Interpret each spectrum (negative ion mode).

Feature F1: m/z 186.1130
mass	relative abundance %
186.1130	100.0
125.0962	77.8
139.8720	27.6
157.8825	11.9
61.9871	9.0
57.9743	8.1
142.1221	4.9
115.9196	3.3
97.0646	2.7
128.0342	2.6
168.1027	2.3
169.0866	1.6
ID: Composition C9H16NO3-; not identified further. Retention time: 20 s. Energy setting: 30.
Assigned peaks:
125.0962: C8H13O- (loss of CH3NO2)
142.1221: C8H16NO- (loss of CO2)
186.1130: C9H16NO3- precursor

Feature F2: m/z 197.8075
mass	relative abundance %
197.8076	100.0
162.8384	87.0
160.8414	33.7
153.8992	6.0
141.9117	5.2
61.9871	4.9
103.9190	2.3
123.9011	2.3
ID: No annotation. Retention time: 20 s. Energy setting: 30.

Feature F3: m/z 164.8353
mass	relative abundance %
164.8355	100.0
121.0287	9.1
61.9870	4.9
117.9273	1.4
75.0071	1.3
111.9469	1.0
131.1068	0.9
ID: No annotation. Retention time: 29 s. Energy setting: 30.

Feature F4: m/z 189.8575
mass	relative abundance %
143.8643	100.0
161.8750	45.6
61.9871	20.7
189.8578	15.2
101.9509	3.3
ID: Unassigned. Retention time: 30 s. Energy setting: 30.

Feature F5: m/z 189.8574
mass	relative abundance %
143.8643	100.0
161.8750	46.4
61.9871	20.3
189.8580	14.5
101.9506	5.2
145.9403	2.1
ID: Unknown. Retention time: 33 s. Energy setting: 30.

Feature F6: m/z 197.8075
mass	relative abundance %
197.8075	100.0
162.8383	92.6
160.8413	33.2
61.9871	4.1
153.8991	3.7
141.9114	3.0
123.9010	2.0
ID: No annotation. Retention time: 34 s. Energy setting: 30.

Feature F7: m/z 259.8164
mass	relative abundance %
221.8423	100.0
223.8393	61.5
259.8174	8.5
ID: Unknown. Retention time: 39 s. Energy setting: 30.

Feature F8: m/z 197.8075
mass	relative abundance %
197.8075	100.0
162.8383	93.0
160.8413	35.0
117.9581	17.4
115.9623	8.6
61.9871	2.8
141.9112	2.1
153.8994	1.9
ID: Unassigned. Retention time: 51 s. Energy setting: 30.

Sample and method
Organism: Arabidopsis thaliana
Acquired on: Thermo Q Exactive HF hybrid Orbitrap
Method: HILIC amide, negative mode
Material: plant tissue
Data set: Arabidopsis Nit1 knockout metabolomics
Accession: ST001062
